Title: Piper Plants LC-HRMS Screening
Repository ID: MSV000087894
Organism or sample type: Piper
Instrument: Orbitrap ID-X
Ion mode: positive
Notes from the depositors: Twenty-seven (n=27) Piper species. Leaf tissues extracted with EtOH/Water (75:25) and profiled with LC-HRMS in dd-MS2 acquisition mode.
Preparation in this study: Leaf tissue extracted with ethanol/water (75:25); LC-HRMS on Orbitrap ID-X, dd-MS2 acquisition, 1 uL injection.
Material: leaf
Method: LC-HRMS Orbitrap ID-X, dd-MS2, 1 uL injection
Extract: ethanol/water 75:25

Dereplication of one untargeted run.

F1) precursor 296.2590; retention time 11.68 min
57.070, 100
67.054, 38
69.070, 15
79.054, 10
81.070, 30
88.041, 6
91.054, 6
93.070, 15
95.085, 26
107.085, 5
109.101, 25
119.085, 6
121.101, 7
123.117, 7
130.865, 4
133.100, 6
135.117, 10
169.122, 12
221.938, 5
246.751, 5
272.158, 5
The ion is C18H34NO2+. Confidence 0.99.
Peak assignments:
  169.122 C10H17O2+
  135.117 C10H15+
  133.100 C10H13+
  123.117 C9H15+
  121.101 C9H13+
  119.085 C9H11+
  109.101 C8H13+
  107.085 C8H11+
  95.085 C7H11+
  93.070 C7H9+
  91.054 C7H7+
  81.070 C6H9+
  79.054 C6H7+
  69.070 C5H9+
  67.054 C5H7+
  57.070 C4H9+

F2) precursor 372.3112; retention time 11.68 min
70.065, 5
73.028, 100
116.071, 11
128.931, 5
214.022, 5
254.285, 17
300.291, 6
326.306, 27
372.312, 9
The ion is C21H42NO4+. Confidence 0.98.
Peak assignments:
  372.312 C21H42NO4+ precursor
  326.306 C20H40NO2+ (loss of CH2O2)
  254.285 C17H36N+
  116.071 C5H10NO2+
  73.028 C3H5O2+
  70.065 C4H8N+

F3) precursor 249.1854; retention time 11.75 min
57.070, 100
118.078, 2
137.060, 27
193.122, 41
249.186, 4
The ion is C16H25O2+. Confidence 1.00.
Peak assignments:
  249.186 C16H25O2+ precursor
  193.122 C12H17O2+ (loss of C4H8)
  137.060 C8H9O2+
  57.070 C4H9+

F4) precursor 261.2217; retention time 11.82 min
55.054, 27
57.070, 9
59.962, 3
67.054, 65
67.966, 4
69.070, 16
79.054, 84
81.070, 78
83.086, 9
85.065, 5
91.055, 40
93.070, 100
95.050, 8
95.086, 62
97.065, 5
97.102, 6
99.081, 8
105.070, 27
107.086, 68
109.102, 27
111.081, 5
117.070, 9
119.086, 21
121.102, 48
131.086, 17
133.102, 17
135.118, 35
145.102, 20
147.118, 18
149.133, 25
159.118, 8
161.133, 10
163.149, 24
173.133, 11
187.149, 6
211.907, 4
The ion is C18H29O+. Confidence 1.00.
Peak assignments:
  161.133 C12H17+
  159.118 C12H15+
  135.118 C10H15+
  133.102 C10H13+
  131.086 C10H11+
  121.102 C9H13+
  119.086 C9H11+
  117.070 C9H9+
  111.081 C7H11O+
  109.102 C8H13+
  107.086 C8H11+
  105.070 C8H9+
  99.081 C6H11O+
  97.102 C7H13+
  97.065 C6H9O+
  95.086 C7H11+
  95.050 C6H7O+
  93.070 C7H9+
  91.055 C7H7+
  85.065 C5H9O+
  83.086 C6H11+
  81.070 C6H9+
  79.054 C6H7+
  69.070 C5H9+
  67.054 C5H7+
  57.070 C4H9+
  55.054 C4H7+

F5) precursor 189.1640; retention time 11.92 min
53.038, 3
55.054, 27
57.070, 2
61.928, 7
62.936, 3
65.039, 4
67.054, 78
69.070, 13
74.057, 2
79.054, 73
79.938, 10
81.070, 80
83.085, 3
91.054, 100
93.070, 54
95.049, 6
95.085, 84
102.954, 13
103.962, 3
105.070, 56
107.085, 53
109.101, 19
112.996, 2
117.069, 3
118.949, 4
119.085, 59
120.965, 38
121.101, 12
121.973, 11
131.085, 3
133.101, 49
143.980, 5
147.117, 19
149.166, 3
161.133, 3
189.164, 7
The ion is C14H21+. Confidence 1.00.
Peak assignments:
  189.164 C14H21+ precursor
  147.117 C11H15+ (loss of C3H6)
  133.101 C10H13+ (loss of C4H8)
  121.101 C9H13+ (loss of C5H8)
  119.085 C9H11+ (loss of C5H10)
  109.101 C8H13+ (loss of C6H8)
  107.085 C8H11+ (loss of C6H10)
  105.070 C8H9+ (loss of C6H12)
  95.085 C7H11+ (loss of C7H10)
  93.070 C7H9+ (loss of C7H12)
  91.054 C7H7+ (loss of C7H14)
  81.070 C6H9+
  79.054 C6H7+
  69.070 C5H9+
  67.054 C5H7+
  55.054 C4H7+

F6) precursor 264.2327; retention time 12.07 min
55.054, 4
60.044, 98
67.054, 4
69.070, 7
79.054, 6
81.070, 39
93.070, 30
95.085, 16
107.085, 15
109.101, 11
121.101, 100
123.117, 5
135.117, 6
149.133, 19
The ion is C17H30NO+. Class: Prenol lipids. Confidence 1.00.
Candidates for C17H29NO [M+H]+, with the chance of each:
  CC(=O)NC1(C)CCC(C(C)=CC=CC(C)C)CC1 16%
  CC(=O)NC(C)(CCC=C(C)C)C1CC=C(C)CC1 (in silico) 6%
  CC(=O)NC12CCCC(C)(CCC3C1CC3(C)C)C2 4%
  not listed 74%
Peak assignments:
  149.133 C11H17+
  135.117 C10H15+
  123.117 C9H15+
  121.101 C9H13+
  109.101 C8H13+
  107.085 C8H11+
  95.085 C7H11+
  93.070 C7H9+
  81.070 C6H9+
  79.054 C6H7+
  69.070 C5H9+
  60.044 C2H6NO+
  55.054 C4H7+

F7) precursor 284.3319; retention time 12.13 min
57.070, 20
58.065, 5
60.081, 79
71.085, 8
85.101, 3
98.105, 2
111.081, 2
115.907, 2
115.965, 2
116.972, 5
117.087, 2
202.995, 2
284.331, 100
Ion C19H42N+, likely [M]+ of C19H42N; structure open. Class: Organonitrogen compounds. Confidence 0.99.
Candidates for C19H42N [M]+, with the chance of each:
  cetrimonium, CCCCCCCCCCCCCCCC[N+](C)(C)C 17%
  not listed 83%
Peak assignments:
  284.331 C19H42N+ precursor
  71.085 C5H11+
  60.081 C3H10N+
  58.065 C3H8N+
  57.070 C4H9+

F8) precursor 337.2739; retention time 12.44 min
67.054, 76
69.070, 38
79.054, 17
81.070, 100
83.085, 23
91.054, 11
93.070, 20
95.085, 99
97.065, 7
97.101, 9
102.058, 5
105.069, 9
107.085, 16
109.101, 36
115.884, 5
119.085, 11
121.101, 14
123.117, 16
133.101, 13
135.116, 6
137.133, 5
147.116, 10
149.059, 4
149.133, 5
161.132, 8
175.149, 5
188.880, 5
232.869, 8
The ion is C21H37O3+. Confidence 1.00.
Peak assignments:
  175.149 C13H19+
  161.132 C12H17+
  149.133 C11H17+
  149.059 C9H9O2+
  147.116 C11H15+
  137.133 C10H17+
  135.116 C10H15+
  133.101 C10H13+
  123.117 C9H15+
  121.101 C9H13+
  119.085 C9H11+
  109.101 C8H13+
  107.085 C8H11+
  105.069 C8H9+
  97.101 C7H13+
  97.065 C6H9O+
  95.085 C7H11+
  93.070 C7H9+
  91.054 C7H7+
  83.085 C6H11+
  81.070 C6H9+
  79.054 C6H7+
  69.070 C5H9+
  67.054 C5H7+

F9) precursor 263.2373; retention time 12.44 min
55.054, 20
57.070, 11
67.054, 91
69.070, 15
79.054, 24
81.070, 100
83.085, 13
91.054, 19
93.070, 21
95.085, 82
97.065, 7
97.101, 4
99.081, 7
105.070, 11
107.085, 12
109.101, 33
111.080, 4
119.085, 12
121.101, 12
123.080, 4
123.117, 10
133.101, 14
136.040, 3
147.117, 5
The ion is C18H31O+. Class: Fatty Acyls. Confidence 1.00.
Peak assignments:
  147.117 C11H15+
  133.101 C10H13+
  123.117 C9H15+
  121.101 C9H13+
  119.085 C9H11+
  111.080 C7H11O+
  109.101 C8H13+
  107.085 C8H11+
  105.070 C8H9+
  99.081 C6H11O+
  97.065 C6H9O+
  95.085 C7H11+
  93.070 C7H9+
  91.054 C7H7+
  83.085 C6H11+
  81.070 C6H9+
  79.054 C6H7+
  69.070 C5H9+
  67.054 C5H7+
  57.070 C4H9+
  55.054 C4H7+

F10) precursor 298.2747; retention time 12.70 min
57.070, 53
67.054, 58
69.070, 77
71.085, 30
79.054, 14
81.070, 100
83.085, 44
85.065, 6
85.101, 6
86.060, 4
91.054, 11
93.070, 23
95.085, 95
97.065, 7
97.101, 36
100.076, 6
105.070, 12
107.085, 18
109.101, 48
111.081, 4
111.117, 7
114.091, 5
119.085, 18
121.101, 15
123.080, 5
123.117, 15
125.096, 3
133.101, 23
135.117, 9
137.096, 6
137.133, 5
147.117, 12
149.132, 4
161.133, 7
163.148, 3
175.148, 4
The ion is C18H36NO2+. Confidence 1.00.
Peak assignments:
  161.133 C12H17+
  147.117 C11H15+
  137.133 C10H17+
  137.096 C9H13O+
  135.117 C10H15+
  133.101 C10H13+
  123.117 C9H15+
  123.080 C8H11O+
  121.101 C9H13+
  119.085 C9H11+
  114.091 C6H12NO+
  111.117 C8H15+
  111.081 C7H11O+
  109.101 C8H13+
  107.085 C8H11+
  105.070 C8H9+
  100.076 C5H10NO+
  97.101 C7H13+
  97.065 C6H9O+
  95.085 C7H11+
  93.070 C7H9+
  91.054 C7H7+
  85.101 C6H13+
  85.065 C5H9O+
  83.085 C6H11+
  81.070 C6H9+
  79.054 C6H7+
  71.085 C5H11+
  69.070 C5H9+
  67.054 C5H7+
  57.070 C4H9+

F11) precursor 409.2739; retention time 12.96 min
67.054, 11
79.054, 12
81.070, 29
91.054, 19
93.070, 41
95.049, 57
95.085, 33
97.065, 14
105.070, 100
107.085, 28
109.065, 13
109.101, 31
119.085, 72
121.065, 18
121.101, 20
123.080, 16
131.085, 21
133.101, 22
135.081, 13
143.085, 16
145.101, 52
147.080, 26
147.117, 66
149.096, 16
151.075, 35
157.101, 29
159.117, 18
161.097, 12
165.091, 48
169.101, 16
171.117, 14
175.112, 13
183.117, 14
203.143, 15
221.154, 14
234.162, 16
Ion C27H37O3+, likely [M+H]+ of C27H36O3; structure open. Class: Prenol lipids. Confidence 0.81.
Candidates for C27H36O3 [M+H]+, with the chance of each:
  Apo-10'-violaxanthal, CC(C=CC=O)=CC=CC=C(C)C=CC=C(C)C=CC12OC1(C)CC(O)CC2(C)C 23%
  CC(C=CC=O)=CC=CC=C(C)C=CC=C(C)C1C=C2C(C)(C)CC(O)CC2(C)O1 (in silico) 5%
  CC(=O)CCCC(C)(C)C(=O)C=CC(C)=CC=CC(C)=CC=CC=C(C)C=CC=O 3%
  not listed 69%
Peak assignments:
  234.162 C15H22O2+•
  221.154 C14H21O2+
  203.143 C14H19O+
  183.117 C14H15+
  175.112 C12H15O+
  171.117 C13H15+
  169.101 C13H13+
  165.091 C10H13O2+
  161.097 C11H13O+
  159.117 C12H15+
  157.101 C12H13+
  151.075 C9H11O2+
  149.096 C10H13O+
  147.117 C11H15+
  147.080 C10H11O+
  145.101 C11H13+
  143.085 C11H11+
  135.081 C9H11O+
  133.101 C10H13+
  131.085 C10H11+
  123.080 C8H11O+
  121.101 C9H13+
  121.065 C8H9O+
  119.085 C9H11+
  109.101 C8H13+
  109.065 C7H9O+
  107.085 C8H11+
  105.070 C8H9+
  97.065 C6H9O+
  95.085 C7H11+
  95.049 C6H7O+
  93.070 C7H9+
  91.054 C7H7+
  81.070 C6H9+
  79.054 C6H7+
  67.054 C5H7+

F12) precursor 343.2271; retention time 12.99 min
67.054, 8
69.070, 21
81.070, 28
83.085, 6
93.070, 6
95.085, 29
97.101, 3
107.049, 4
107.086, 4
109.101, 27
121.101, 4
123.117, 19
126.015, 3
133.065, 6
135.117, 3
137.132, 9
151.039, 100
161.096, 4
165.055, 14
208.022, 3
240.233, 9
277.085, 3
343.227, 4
Ion C22H31O3+, likely [M+H]+ of C22H30O3; structure open. Class: Prenol lipids. Confidence 0.85.
Candidates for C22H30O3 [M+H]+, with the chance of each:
  CC(C)=CCCC(C)=CCCC(C)=CCc1cc(C(=O)O)ccc1O 44%
  CC(C)=CCCC(C)=CCCC(C)=CCc1ccc(C(=O)O)c(O)c1 4%
  not listed 52%
Peak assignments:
  343.227 C22H31O3+ precursor
  165.055 C9H9O3+
  161.096 C11H13O+
  151.039 C8H7O3+
  137.132 C10H17+
  133.065 C9H9O+
  123.117 C9H15+
  121.101 C9H13+
  109.101 C8H13+
  107.086 C8H11+
  107.049 C7H7O+
  95.085 C7H11+
  93.070 C7H9+
  83.085 C6H11+
  81.070 C6H9+
  69.070 C5H9+
  67.054 C5H7+

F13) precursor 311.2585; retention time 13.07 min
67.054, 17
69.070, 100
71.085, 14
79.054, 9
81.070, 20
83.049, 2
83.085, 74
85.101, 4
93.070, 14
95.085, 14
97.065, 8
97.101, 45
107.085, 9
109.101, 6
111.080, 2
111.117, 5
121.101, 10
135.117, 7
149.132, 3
The ion is C19H35O3+. Class: Glycerolipids. Confidence 1.00.
Peak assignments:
  135.117 C10H15+
  121.101 C9H13+
  111.117 C8H15+
  109.101 C8H13+
  107.085 C8H11+
  97.101 C7H13+
  97.065 C6H9O+
  95.085 C7H11+
  93.070 C7H9+
  83.085 C6H11+
  81.070 C6H9+
  79.054 C6H7+
  71.085 C5H11+
  69.070 C5H9+
  67.054 C5H7+

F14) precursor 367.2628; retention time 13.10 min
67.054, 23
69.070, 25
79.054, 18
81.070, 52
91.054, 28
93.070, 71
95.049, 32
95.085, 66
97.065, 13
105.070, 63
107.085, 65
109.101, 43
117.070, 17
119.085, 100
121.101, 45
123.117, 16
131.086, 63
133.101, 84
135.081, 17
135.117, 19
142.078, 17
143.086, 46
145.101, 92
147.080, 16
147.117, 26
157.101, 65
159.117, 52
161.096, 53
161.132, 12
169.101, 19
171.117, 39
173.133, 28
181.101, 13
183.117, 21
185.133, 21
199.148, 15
The ion is C25H35O2+. Class: Prenol lipids. Confidence 0.99.
Candidates, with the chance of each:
  CC(C=O)=CC=CC=C(C)C=CC=C(C)C=CC1C(C)=CC(O)CC1(C)C as [M+H]+ 19%
  CC(C=O)=CC=CC=C(C)C=CC=C(C)C=CC1(O)C(C)(C)CCCC1(C)O as [M+H-H2O]+ 8%
  not listed 73%
Peak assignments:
  199.148 C15H19+
  185.133 C14H17+
  183.117 C14H15+
  181.101 C14H13+
  173.133 C13H17+
  171.117 C13H15+
  169.101 C13H13+
  161.132 C12H17+
  161.096 C11H13O+
  159.117 C12H15+
  157.101 C12H13+
  147.117 C11H15+
  147.080 C10H11O+
  145.101 C11H13+
  143.086 C11H11+
  142.078 C11H10+•
  135.117 C10H15+
  135.081 C9H11O+
  133.101 C10H13+
  131.086 C10H11+
  123.117 C9H15+
  121.101 C9H13+
  119.085 C9H11+
  117.070 C9H9+
  109.101 C8H13+
  107.085 C8H11+
  105.070 C8H9+
  97.065 C6H9O+
  95.085 C7H11+
  95.049 C6H7O+
  93.070 C7H9+
  91.054 C7H7+
  81.070 C6H9+
  79.054 C6H7+
  69.070 C5H9+
  67.054 C5H7+

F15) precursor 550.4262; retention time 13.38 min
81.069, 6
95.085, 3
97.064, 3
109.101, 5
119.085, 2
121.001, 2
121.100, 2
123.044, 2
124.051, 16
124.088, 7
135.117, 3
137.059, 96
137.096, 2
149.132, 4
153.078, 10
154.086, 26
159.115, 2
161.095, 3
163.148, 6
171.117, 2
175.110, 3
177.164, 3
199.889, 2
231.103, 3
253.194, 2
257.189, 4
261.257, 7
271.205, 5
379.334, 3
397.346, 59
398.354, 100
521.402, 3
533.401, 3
Precursor ion composition C36H56NO3+; no structure assigned.
Peak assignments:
  398.354 C28H46O+•
  397.346 C28H45O+
  271.205 C19H27O+
  261.257 C19H33+
  163.148 C12H19+
  154.086 C8H12NO2+
  137.059 C8H9O2+
  124.051 C7H8O2+•
  109.101 C8H13+
  81.069 C6H9+

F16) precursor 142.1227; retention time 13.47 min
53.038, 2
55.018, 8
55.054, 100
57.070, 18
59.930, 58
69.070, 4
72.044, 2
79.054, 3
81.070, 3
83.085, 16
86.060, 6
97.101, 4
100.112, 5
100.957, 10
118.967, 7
The ion is C8H16NO+. Confidence 0.99.
Peak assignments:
  100.112 C6H14N+ (loss of C2H2O)
  97.101 C7H13+ (loss of CH3NO)
  86.060 C4H8NO+ (loss of C4H8)
  83.085 C6H11+ (loss of C2H5NO)
  57.070 C4H9+ (loss of C4H7NO)
  55.054 C4H7+ (loss of C4H9NO)
  55.018 C3H3O+ (loss of C5H13N)

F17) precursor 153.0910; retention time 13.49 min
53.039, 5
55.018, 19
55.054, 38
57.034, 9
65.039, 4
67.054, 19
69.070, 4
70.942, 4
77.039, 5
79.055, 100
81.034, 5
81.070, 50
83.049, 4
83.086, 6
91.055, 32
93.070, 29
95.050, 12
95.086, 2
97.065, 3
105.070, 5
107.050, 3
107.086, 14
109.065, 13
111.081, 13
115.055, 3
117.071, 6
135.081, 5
Ion C9H13O2+, likely [M+H]+ of C9H12O2; structure open. Confidence 0.76.
Peak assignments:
  117.071 C9H9+ (loss of 2 H2O)
  111.081 C7H11O+ (loss of C2H2O)
  109.065 C7H9O+ (loss of C2H4O)
  107.086 C8H11+ (loss of CH2O2)
  105.070 C8H9+ (loss of CH4O2)
  95.050 C6H7O+ (loss of C3H6O)
  93.070 C7H9+ (loss of C2H4O2)
  91.055 C7H7+ (loss of C2H6O2)
  83.086 C6H11+ (loss of C3H2O2)
  81.070 C6H9+ (loss of C3H4O2)
  81.034 C5H5O+ (loss of C4H8O)
  79.055 C6H7+ (loss of C3H6O2)
  77.039 C6H5+ (loss of C3H8O2)
  69.070 C5H9+ (loss of C4H4O2)
  67.054 C5H7+ (loss of C4H6O2)
  57.034 C3H5O+ (loss of C6H8O)
  55.054 C4H7+ (loss of C5H6O2)
  55.018 C3H3O+ (loss of C6H10O)
  53.039 C4H5+

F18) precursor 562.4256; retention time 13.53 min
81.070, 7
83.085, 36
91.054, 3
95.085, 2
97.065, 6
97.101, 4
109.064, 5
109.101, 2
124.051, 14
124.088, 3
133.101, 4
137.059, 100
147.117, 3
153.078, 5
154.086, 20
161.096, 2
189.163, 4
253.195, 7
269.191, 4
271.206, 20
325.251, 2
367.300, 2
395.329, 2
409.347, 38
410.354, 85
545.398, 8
The ion is C37H56NO3+. Confidence 0.91.
Peak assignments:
  545.398 C37H53O3+ (loss of NH3)
  410.354 C29H46O+•
  409.347 C29H45O+
  271.206 C19H27O+
  253.195 C19H25+
  189.163 C14H21+
  154.086 C8H12NO2+
  137.059 C8H9O2+
  124.051 C7H8O2+•
  109.064 C7H9O+
  97.101 C7H13+
  97.065 C6H9O+
  83.085 C6H11+
  81.070 C6H9+
